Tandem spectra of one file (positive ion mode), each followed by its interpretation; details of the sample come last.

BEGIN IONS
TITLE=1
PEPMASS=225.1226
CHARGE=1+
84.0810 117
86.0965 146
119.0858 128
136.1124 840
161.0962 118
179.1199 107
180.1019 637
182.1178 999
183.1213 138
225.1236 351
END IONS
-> Likely formula C11H16N2O3 ([M+H]+, ion C11H17N2O3+). Elutes at 2.7 min.
Peak assignments: 225.1236 precursor; 182.1178 C10H16NO2+ (loss of HNCO); 180.1019 C10H14NO2+ (loss of CH3NO); 136.1124 C9H14N+ (loss of C2H3NO3); 119.0858 C9H11+ (loss of C2H6N2O3); 86.0965 C5H12N+ (loss of C6H5NO3); 84.0810 C5H10N+ (loss of C6H7NO3)

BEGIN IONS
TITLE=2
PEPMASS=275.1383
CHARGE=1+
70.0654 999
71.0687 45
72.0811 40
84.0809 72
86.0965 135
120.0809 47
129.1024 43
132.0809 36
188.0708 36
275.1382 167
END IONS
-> Composition C15H19N2O3+; not identified further. Likely class: Carboxylic acids and derivatives. Elutes at 2.0 min.
Peak assignments: 275.1382 precursor; 129.1024 C6H13N2O+ (loss of C9H6O2); 120.0809 C8H10N+ (loss of C7H9NO3); 86.0965 C5H12N+ (loss of C10H7NO3); 84.0809 C5H10N+ (loss of C10H9NO3); 70.0654 C4H8N+

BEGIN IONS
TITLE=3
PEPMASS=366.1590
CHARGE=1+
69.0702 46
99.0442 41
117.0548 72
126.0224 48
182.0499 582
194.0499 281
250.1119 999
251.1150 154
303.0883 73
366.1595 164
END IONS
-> Likely formula C16H23N5O3S ([M+H]+, ion C16H24N5O3S+). Likely class: Purine nucleosides. Elutes at 3.9 min.
Ranked candidates for C16H23N5O3S [M+H]+: CSc1nc(NCC=C(C)C)c2ncn(C3CC(O)C(CO)O3)c2n1 (in silico), p=0.19; something else, p=0.81
Peak assignments: 366.1595 precursor; 250.1119 C11H16N5S+ (loss of C5H8O3); 194.0499 C7H8N5S+ (loss of C9H16O3); 182.0499 C6H8N5S+ (loss of C10H16O3); 126.0224 C2H8NO3S+; 117.0548 C5H9O3+; 99.0442 C5H7O2+; 69.0702 C5H9+

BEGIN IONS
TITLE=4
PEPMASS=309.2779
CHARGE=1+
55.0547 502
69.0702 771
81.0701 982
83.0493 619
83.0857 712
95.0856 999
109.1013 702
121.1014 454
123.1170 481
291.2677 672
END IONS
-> Composition C20H37O2+; not identified further. Likely class: Fatty Acyls. Elutes at 3.8 min.
Peak assignments: 291.2677 C20H35O+ (loss of H2O); 123.1170 C9H15+ (loss of C11H22O2); 109.1013 C8H13+; 95.0856 C7H11+; 83.0857 C6H11+; 83.0493 C5H7O+; 81.0701 C6H9+; 69.0702 C5H9+; 55.0547 C4H7+

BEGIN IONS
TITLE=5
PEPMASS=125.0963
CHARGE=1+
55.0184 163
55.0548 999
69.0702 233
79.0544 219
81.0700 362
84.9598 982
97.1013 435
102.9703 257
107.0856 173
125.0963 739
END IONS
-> Composition C8H13O+; not identified further. Elutes at 2.8 min.
Peak assignments: 125.0963 precursor; 107.0856 C8H11+ (loss of H2O); 97.1013 C7H13+ (loss of CO); 81.0700 C6H9+ (loss of C2H4O); 79.0544 C6H7+ (loss of C2H6O); 69.0702 C5H9+ (loss of C3H4O); 55.0548 C4H7+ (loss of C4H6O); 55.0184 C3H3O+ (loss of C5H10)

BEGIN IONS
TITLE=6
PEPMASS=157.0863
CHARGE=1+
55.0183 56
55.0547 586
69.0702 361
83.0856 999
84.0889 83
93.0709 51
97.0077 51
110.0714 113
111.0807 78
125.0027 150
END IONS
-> Composition C8H13O3+; not identified further. Elutes at 2.4 min.
Peak assignments: 111.0807 C7H11O+ (loss of CH2O2); 93.0709 C7H9+ (loss of CH2O2 + H2O); 83.0856 C6H11+ (loss of C2H2O3); 69.0702 C5H9+ (loss of C3H4O3); 55.0547 C4H7+ (loss of C4H6O3); 55.0183 C3H3O+ (loss of C5H10O2)

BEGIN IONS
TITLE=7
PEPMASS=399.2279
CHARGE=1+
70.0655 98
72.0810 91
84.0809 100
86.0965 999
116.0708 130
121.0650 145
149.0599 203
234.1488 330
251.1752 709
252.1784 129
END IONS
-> Likely formula C23H30N2O4 ([M+H]+, ion C23H31N2O4+). Likely class: Phenols. Elutes at 3.2 min.
Peak assignments: 251.1752 C14H23N2O2+ (loss of C9H8O2); 234.1488 C14H20NO2+ (loss of C9H11NO2); 149.0599 C9H9O2+; 121.0650 C8H9O+; 116.0708 C5H10NO2+; 86.0965 C5H12N+; 84.0809 C5H10N+; 72.0810 C4H10N+; 70.0655 C4H8N+

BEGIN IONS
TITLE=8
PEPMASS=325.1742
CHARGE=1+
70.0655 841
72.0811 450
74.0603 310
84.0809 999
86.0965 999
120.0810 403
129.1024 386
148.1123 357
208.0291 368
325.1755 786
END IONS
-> Composition C16H25N2O5+; not identified further. Elutes at 2.1 min.
Peak assignments: 325.1755 precursor; 148.1123 C10H14N+ (loss of C6H11NO5); 129.1024 C6H13N2O+ (loss of C10H12O4); 120.0810 C8H10N+; 86.0965 C5H12N+; 84.0809 C5H10N+; 74.0603 C3H8NO+; 72.0811 C4H10N+; 70.0655 C4H8N+

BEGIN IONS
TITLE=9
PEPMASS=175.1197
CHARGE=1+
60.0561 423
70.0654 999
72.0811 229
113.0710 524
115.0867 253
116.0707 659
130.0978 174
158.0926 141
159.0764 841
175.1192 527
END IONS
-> Composition C6H15N4O2+; not identified further. Likely class: Carboxylic acids and derivatives. Possibly formed in the source. Elutes at 0.3 min.
Peak assignments: 175.1192 precursor; 158.0926 C6H12N3O2+ (loss of NH3); 130.0978 C5H12N3O+ (loss of CH3NO); 116.0707 C5H10NO2+ (loss of CH5N3); 115.0867 C5H11N2O+ (loss of CH4N2O); 113.0710 C5H9N2O+ (loss of CH6N2O); 72.0811 C4H10N+ (loss of C2H5N3O2); 70.0654 C4H8N+ (loss of C2H7N3O2)

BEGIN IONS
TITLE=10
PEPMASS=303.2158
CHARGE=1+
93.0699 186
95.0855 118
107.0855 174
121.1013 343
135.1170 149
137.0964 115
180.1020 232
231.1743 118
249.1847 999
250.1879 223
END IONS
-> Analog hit: 13,14-dihydro Prostaglandin F1-alpha | CCCCCC(O)CCC1C(O)CC(O)C1CCCCCCC(=O)O | [M+H]+ | delta -56.0626 | -C4H8. 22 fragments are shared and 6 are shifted. So [M+H]+ of C16H30O5. The link is tentative. Elutes at 3.9 min.
Peak assignments: 249.1847 C16H25O2+ (loss of 3 H2O); 231.1743 C16H23O+ (loss of H8O4); 135.1170 C10H15+ (loss of C6H16O5); 107.0855 C8H11+ (loss of C8H20O5); 95.0855 C7H11+; 93.0699 C7H9+

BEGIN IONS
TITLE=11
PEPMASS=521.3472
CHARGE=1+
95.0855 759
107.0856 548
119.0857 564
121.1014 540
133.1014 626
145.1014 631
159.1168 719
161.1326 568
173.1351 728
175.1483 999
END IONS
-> Likely formula C30H48O7 ([M+H]+, ion C30H49O7+). Elutes at 3.8 min.
Peak assignments: 175.1483 C13H19+; 161.1326 C12H17+; 159.1168 C12H15+; 145.1014 C11H13+; 133.1014 C10H13+; 119.0857 C9H11+; 107.0856 C8H11+; 95.0855 C7H11+

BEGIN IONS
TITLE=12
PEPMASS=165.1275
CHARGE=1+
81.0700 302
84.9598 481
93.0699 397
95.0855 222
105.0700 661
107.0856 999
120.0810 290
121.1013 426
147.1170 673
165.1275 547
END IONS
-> Formula only (level 4): ion C11H17O+; adduct uncertain. Elutes at 3.7 min.
Peak assignments: 165.1275 precursor; 147.1170 C11H15+ (loss of H2O); 107.0856 C8H11+ (loss of C3H6O); 105.0700 C8H9+ (loss of C3H8O); 95.0855 C7H11+ (loss of C4H6O); 93.0699 C7H9+ (loss of C4H8O); 81.0700 C6H9+ (loss of C5H8O)

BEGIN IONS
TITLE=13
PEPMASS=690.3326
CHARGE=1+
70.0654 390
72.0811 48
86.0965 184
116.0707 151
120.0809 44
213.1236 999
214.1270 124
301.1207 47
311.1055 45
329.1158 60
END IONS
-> Composition C30H52N5O11S+; not identified further. Elutes at 2.7 min.
Peak assignments: 213.1236 C10H17N2O3+; 120.0809 C8H10N+; 116.0707 C5H10NO2+; 86.0965 C5H12N+; 72.0811 C4H10N+; 70.0654 C4H8N+

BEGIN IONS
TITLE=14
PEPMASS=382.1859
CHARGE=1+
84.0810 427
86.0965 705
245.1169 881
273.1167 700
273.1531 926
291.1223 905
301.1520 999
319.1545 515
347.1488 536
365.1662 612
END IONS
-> Composition C19H28NO7+; not identified further. Elutes at 3.4 min.
Peak assignments: 347.1488 C19H23O6+ (loss of H2O + NH3); 319.1545 C18H23O5+ (loss of CH5NO2); 301.1520 C14H23NO6+•; 291.1223 C16H19O5+ (loss of C3H9NO2); 245.1169 C15H17O3+ (loss of C4H11NO4)

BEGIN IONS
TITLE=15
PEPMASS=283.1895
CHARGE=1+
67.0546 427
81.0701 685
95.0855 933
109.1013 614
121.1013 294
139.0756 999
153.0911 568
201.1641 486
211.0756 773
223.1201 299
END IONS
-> Composition C16H27O4+; not identified further. Elutes at 4.1 min.
Peak assignments: 201.1641 C15H21+ (loss of CH6O4); 153.0911 C9H13O2+ (loss of C7H14O2); 139.0756 C8H11O2+ (loss of C8H16O2); 109.1013 C8H13+ (loss of C8H14O4); 95.0855 C7H11+ (loss of C9H16O4); 81.0701 C6H9+; 67.0546 C5H7+

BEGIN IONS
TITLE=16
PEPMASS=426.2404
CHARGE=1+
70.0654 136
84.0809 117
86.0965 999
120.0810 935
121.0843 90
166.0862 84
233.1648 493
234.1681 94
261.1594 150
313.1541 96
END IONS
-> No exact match. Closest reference: H-Leu-Phe-OH, CC(C)CC(N)C(=O)NC(Cc1ccccc1)C(=O)O ([M+H]+ 279.1703), shifted by +147.0684 (+C9H9NO). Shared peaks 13, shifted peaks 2. That gives C24H31N3O4 ([M+H]+). Treat the relationship as a lead only. Elutes at 3.0 min.
Peak assignments: 313.1541 C18H21N2O3+ (loss of C6H11NO); 233.1648 C14H21N2O+ (loss of C10H11NO3); 166.0862 C9H12NO2+; 120.0810 C8H10N+; 86.0965 C5H12N+; 84.0809 C5H10N+; 70.0654 C4H8N+

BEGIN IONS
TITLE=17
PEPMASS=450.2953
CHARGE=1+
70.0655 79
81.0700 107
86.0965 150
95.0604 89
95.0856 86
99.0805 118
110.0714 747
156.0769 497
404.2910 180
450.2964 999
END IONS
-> Tentative composition C24H40N3O5+. Elutes at 3.3 min.
Peak assignments: 450.2964 precursor; 404.2910 C23H38N3O3+ (loss of CH2O2); 156.0769 C6H10N3O2+; 110.0714 C5H8N3+; 99.0805 C6H11O+; 95.0856 C7H11+; 95.0604 C5H7N2+; 86.0965 C5H12N+; 81.0700 C6H9+; 70.0655 C4H8N+

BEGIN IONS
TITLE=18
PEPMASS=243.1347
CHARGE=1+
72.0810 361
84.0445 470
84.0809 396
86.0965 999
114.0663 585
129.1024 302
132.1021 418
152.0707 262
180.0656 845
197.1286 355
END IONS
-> Composition C11H19N2O4+; not identified further. Elutes at 0.8 min.
Peak assignments: 197.1286 C10H17N2O2+ (loss of CH2O2); 180.0656 C9H10NO3+ (loss of C2H9NO); 152.0707 C8H10NO2+ (loss of C3H9NO2); 132.1021 C6H14NO2+ (loss of C5H5NO2); 129.1024 C6H13N2O+ (loss of C5H6O3); 86.0965 C5H12N+ (loss of C6H7NO4); 84.0809 C5H10N+ (loss of C6H9NO4); 84.0445 C4H6NO+ (loss of C7H13NO3); 72.0810 C4H10N+ (loss of C7H9NO4)

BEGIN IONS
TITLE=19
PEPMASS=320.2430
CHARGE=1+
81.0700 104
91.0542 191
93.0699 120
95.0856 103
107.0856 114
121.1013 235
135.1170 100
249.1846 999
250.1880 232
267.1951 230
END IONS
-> Composition C16H34NO5+; not identified further. Elutes at 3.9 min.
Peak assignments: 267.1951 C16H27O3+ (loss of 2 H2O + NH3); 249.1846 C16H25O2+ (loss of H9NO3); 135.1170 C10H15+ (loss of C6H19NO5); 107.0856 C8H11+; 95.0856 C7H11+; 93.0699 C7H9+; 91.0542 C7H7+; 81.0700 C6H9+

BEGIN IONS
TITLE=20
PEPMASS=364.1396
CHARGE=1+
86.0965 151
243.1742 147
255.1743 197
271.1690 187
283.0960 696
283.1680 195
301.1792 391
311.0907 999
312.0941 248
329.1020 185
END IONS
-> Likely formula C18H18O7 ([M+NH4]+, ion C18H22NO7+). Elutes at 2.8 min.
Peak assignments: 329.1020 C18H17O6+ (loss of H2O + NH3); 311.0907 C18H15O5+ (loss of 2 H2O + NH3); 283.0960 C17H15O4+ (loss of CH7NO3)

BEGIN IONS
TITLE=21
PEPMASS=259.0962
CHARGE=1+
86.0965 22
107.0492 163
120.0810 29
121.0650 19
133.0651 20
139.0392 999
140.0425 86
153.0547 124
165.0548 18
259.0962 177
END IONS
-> Level 3: related to the [M+H]+ ion of Afzelechin, Oc1ccc(C2Oc3cc(O)cc(O)c3CC2O)cc1, with -O (-15.9949 Da). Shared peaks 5, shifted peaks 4. Ion C15H15O4+, neutral C15H14O4. The formula is firmer than the structure. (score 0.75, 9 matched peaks). Elutes at 3.1 min.
Peak assignments: 259.0962 precursor; 153.0547 C8H9O3+ (loss of C7H6O); 139.0392 C7H7O3+ (loss of C8H8O); 133.0651 C9H9O+ (loss of C6H6O3); 121.0650 C8H9O+ (loss of C7H6O3); 107.0492 C7H7O+ (loss of C8H8O3)

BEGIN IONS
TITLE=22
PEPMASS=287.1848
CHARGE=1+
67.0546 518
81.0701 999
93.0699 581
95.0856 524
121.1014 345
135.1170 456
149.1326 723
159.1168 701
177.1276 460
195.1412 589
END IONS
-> Composition C15H27O5+; not identified further. Elutes at 3.8 min.
Peak assignments: 177.1276 C12H17O+ (loss of C3H10O4); 159.1168 C12H15+ (loss of C3H12O5); 149.1326 C11H17+ (loss of C4H10O5); 135.1170 C10H15+ (loss of C5H12O5); 95.0856 C7H11+ (loss of C8H16O5); 93.0699 C7H9+ (loss of C8H18O5); 81.0701 C6H9+; 67.0546 C5H7+

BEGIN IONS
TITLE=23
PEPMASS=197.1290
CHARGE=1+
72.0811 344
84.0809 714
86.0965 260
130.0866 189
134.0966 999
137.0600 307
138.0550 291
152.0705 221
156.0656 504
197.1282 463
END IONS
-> Composition C10H17N2O2+; not identified further. Elutes at 1.6 min.
Peak assignments: 197.1282 precursor; 152.0705 C8H10NO2+ (loss of C2H7N); 138.0550 C7H8NO2+ (loss of C3H9N); 137.0600 C8H9O2+ (loss of C2H8N2); 134.0966 C9H12N+ (loss of CH5NO2); 130.0866 C6H12NO2+ (loss of C4H5N); 86.0965 C5H12N+ (loss of C5H5NO2); 84.0809 C5H10N+ (loss of C5H7NO2); 72.0811 C4H10N+ (loss of C6H7NO2)

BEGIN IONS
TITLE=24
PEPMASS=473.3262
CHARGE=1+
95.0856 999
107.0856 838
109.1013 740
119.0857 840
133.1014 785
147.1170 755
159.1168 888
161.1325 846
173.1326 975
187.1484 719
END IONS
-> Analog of ilexgeninA (CC1CCC2(C(=O)O)CCC3(C)C(=CCC4C5(C)CCC(O)C(C)(C(=O)O)C5CCC43C)C2C1(C)O); mass difference -30.0106, -CH2O. (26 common, 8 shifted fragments) That gives C29H44O5 ([M+H]+). Treat the relationship as a lead only. Elutes at 3.9 min.
Peak assignments: 187.1484 C14H19+; 173.1326 C13H17+; 161.1325 C12H17+; 159.1168 C12H15+; 147.1170 C11H15+; 133.1014 C10H13+; 119.0857 C9H11+; 109.1013 C8H13+; 107.0856 C8H11+; 95.0856 C7H11+

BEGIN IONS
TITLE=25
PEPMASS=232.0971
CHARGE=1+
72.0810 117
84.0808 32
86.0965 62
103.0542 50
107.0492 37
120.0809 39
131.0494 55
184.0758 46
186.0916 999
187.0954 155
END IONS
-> Composition C13H14NO3+; not identified further. Elutes at 2.5 min.
Ranked candidates for C13H13NO3 [M+H]+: O=C(O)C(Cc1ccccc1)N1CC=CC1=O (in silico), p=0.08; 2-(furan-2-ylamino)-3-phenylpropanoic acid, O=C(O)C(Cc1ccccc1)Nc1ccco1, p=0.04; something else, p=0.88
Peak assignments: 186.0916 C12H12NO+ (loss of CH2O2); 184.0758 C12H10NO+ (loss of CH4O2); 131.0494 C9H7O+ (loss of C4H7NO2); 103.0542 C8H7+ (loss of C5H7NO3)

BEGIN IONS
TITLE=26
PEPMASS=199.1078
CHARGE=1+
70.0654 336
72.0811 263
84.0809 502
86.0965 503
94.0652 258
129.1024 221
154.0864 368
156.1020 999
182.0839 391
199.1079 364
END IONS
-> Composition C9H15N2O3+; not identified further. Elutes at 0.7 min.
Peak assignments: 199.1079 precursor; 156.1020 C8H14NO2+ (loss of HNCO); 154.0864 C8H12NO2+ (loss of CH3NO); 129.1024 C6H13N2O+ (loss of C3H2O2); 94.0652 C6H8N+ (loss of C3H7NO3); 86.0965 C5H12N+ (loss of C4H3NO3); 84.0809 C5H10N+ (loss of C4H5NO3); 72.0811 C4H10N+ (loss of C5H5NO3); 70.0654 C4H8N+ (loss of C5H7NO3)

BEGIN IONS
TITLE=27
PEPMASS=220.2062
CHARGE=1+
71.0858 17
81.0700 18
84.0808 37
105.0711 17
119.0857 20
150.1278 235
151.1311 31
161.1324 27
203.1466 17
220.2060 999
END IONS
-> Composition C15H26N+; not identified further. Elutes at 3.5 min.
Peak assignments: 220.2060 precursor; 161.1324 C12H17+ (loss of C3H9N); 150.1278 C10H16N+ (loss of C5H10); 119.0857 C9H11+ (loss of C6H15N); 105.0711 C8H9+ (loss of C7H17N); 84.0808 C5H10N+ (loss of C10H16); 81.0700 C6H9+ (loss of C9H17N); 71.0858 C5H11+ (loss of C10H15N)

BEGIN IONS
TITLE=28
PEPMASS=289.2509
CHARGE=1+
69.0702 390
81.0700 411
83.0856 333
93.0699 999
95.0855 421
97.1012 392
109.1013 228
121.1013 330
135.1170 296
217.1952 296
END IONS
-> Composition C20H33O+; not identified further. Likely class: Prenol lipids. Elutes at 4.0 min.
Peak assignments: 217.1952 C16H25+ (loss of C4H8O); 135.1170 C10H15+ (loss of C10H18O); 109.1013 C8H13+ (loss of C12H20O); 97.1012 C7H13+ (loss of C13H20O); 95.0855 C7H11+ (loss of C13H22O); 93.0699 C7H9+ (loss of C13H24O); 83.0856 C6H11+; 81.0700 C6H9+; 69.0702 C5H9+

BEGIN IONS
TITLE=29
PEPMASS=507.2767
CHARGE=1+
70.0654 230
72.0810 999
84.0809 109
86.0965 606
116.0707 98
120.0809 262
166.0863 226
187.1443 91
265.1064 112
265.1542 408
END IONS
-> Composition C25H39N4O7+; not identified further. Elutes at 2.4 min.
Peak assignments: 265.1542 C14H21N2O3+; 265.1064 C14H17O5+; 187.1443 C9H19N2O2+; 166.0863 C9H12NO2+; 120.0809 C8H10N+; 116.0707 C5H10NO2+; 86.0965 C5H12N+; 84.0809 C5H10N+; 72.0810 C4H10N+; 70.0654 C4H8N+

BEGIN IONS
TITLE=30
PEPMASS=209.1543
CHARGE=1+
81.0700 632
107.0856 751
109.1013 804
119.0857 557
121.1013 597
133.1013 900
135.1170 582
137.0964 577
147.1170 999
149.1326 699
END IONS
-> The ion is best explained as C13H21O2+. Elutes at 3.3 min.
Peak assignments: 149.1326 C11H17+ (loss of C2H4O2); 147.1170 C11H15+ (loss of C2H6O2); 137.0964 C9H13O+ (loss of C4H8O); 135.1170 C10H15+ (loss of C3H6O2); 133.1013 C10H13+ (loss of C3H8O2); 119.0857 C9H11+ (loss of C4H10O2); 109.1013 C8H13+ (loss of C5H8O2); 107.0856 C8H11+ (loss of C5H10O2); 81.0700 C6H9+ (loss of C7H12O2)

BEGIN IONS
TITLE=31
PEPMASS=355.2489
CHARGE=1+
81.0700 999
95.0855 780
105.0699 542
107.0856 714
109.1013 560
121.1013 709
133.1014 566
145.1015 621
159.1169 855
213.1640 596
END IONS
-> [M+H]+ of C20H34O5; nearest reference CC1CCC2(CO)C(C(=O)O)=CCCC2C1(C)CCC(CO)CCO, or a close isomer. (Lipids and lipid-like molecules > Prenol lipids). Elutes at 3.8 min.
Peak assignments: 159.1169 C12H15+ (loss of C8H20O5); 145.1015 C11H13+; 133.1014 C10H13+; 109.1013 C8H13+; 107.0856 C8H11+; 105.0699 C8H9+; 95.0855 C7H11+; 81.0700 C6H9+

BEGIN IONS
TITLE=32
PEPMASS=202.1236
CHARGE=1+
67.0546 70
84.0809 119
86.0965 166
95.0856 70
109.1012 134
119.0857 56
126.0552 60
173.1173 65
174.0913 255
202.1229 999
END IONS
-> Composition C13H16NO+; not identified further. Elutes at 2.5 min.
Peak assignments: 202.1229 precursor; 174.0913 C11H12NO+ (loss of C2H4); 119.0857 C9H11+ (loss of C4H5NO); 109.1012 C8H13+ (loss of C5H3NO); 95.0856 C7H11+ (loss of C6H5NO); 86.0965 C5H12N+ (loss of C8H4O); 84.0809 C5H10N+ (loss of C8H6O); 67.0546 C5H7+ (loss of C8H9NO)

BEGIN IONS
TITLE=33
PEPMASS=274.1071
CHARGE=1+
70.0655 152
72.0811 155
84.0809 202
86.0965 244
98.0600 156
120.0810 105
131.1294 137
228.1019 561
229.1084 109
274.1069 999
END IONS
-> Likely formula C15H15NO4 ([M+H]+, ion C15H16NO4+). Elutes at 2.3 min.
Peak assignments: 274.1069 precursor; 229.1084 C14H15NO2+•; 228.1019 C14H14NO2+ (loss of CH2O2); 120.0810 C8H10N+ (loss of C7H6O4); 98.0600 C5H8NO+ (loss of C10H8O3); 84.0809 C5H10N+ (loss of C10H6O4); 72.0811 C4H10N+; 70.0655 C4H8N+

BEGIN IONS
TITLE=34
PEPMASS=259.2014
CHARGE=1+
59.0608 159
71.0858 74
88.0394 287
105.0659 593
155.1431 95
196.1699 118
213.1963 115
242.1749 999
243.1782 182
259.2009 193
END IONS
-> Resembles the [M+H]+ spectrum of Asn-C10:0 (CCCCCCCCCC(=O)NC(CC(N)=O)C(=O)O, m/z 287.1965); the precursor differs by -CO. 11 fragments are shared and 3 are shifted. That gives C13H26N2O3 ([M+H]+). The link is tentative. Elutes at 3.5 min.
Peak assignments: 259.2009 precursor; 242.1749 C13H24NO3+ (loss of NH3); 155.1431 C10H19O+ (loss of C3H8N2O2); 105.0659 C3H9N2O2+ (loss of C10H18O); 88.0394 C3H6NO2+ (loss of C10H21NO); 71.0858 C5H11+ (loss of C8H16N2O3); 59.0608 C2H7N2+

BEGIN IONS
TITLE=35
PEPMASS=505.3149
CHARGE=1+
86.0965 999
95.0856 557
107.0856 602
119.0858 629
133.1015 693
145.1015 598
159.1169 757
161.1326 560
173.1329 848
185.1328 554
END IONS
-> Best formula C28H39F3N4O as [M+H]+; not identified further. Elutes at 3.4 min.
Peak assignments: 95.0856 C7H11+; 86.0965 C5H12N+

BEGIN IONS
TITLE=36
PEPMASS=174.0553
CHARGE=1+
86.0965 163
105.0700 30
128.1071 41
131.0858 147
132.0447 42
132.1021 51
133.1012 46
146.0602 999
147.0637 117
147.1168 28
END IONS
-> Composition C10H8NO2+; not identified further. Elutes at 2.1 min.
Ranked candidates: N-Phenylmaleimide, O=C1C=CC(=O)N1c1ccccc1 as [M+H]+, p=0.09; (2-oxo-2,3-dihydro-1H-indol-3-yl)acetic acid, O=C(O)CC1C(O)=Nc2ccccc21 as [M+H-H2O]+, p=0.06; something else, p=0.85
Peak assignments: 146.0602 C9H8NO+ (loss of CO); 132.0447 C8H6NO+ (loss of C2H2O)

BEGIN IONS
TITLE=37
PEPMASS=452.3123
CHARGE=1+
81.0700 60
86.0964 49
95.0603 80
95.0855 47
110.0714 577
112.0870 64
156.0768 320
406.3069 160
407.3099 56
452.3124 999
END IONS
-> Likely formula C24H41N3O5 ([M+H]+, ion C24H42N3O5+). Likely class: Carboxylic acids and derivatives. Elutes at 3.5 min.
Ranked candidates for C24H41N3O5 [M+H]+: O=C(O)CCCCCCCCCCCCCCCCC(=O)NC(Cc1cnc[nH]1)C(=O)O (in silico), p=0.12; O=C(CCCCCCCC1OC1CCCCCCCCO)NC(Cc1cnc[nH]1)C(=O)O (in silico), p=0.04; something else, p=0.84
Peak assignments: 452.3124 precursor; 406.3069 C23H40N3O3+ (loss of CH2O2); 156.0768 C6H10N3O2+; 112.0870 C5H10N3+; 110.0714 C5H8N3+; 95.0855 C7H11+; 95.0603 C5H7N2+; 86.0964 C5H12N+; 81.0700 C6H9+

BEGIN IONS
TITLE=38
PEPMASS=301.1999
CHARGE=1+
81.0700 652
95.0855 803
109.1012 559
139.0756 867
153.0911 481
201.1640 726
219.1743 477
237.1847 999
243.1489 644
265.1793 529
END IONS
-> Likely formula C16H28O5 ([M+H]+, ion C16H29O5+). Elutes at 4.1 min.
Ranked candidates for C16H28O5 [M+H]+: O=C(O)CCCCCCCC(=O)CCCCCCC(=O)O (in silico), p=0.11; something else, p=0.89
Peak assignments: 265.1793 C16H25O3+ (loss of 2 H2O); 237.1847 C15H25O2+ (loss of CH2O2 + H2O); 219.1743 C15H23O+ (loss of CH6O4); 201.1640 C15H21+ (loss of CH8O5); 153.0911 C9H13O2+ (loss of C7H16O3); 139.0756 C8H11O2+ (loss of C8H18O3); 109.1012 C8H13+ (loss of C8H16O5); 95.0855 C7H11+; 81.0700 C6H9+

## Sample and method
Source: Mus musculus
Mass spectrometer: Q-Exactive
Preparation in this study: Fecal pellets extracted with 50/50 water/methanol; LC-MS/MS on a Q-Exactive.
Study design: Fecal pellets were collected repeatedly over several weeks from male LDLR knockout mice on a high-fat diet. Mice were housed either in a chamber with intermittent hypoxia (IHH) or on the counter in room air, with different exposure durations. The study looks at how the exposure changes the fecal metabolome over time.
Time: collection 1
Cage: 3
Genotype: LDLR knockout
Setting: On counter
Extract: 50/50 water/methanol
Dose: 8 weeks
Latitude and longitude as deposited: 32.84 N, 117.26 W
Material: feces
Medium: high-fat diet
Treatment: room air control
Data set: Mouse Fecal Metabolites
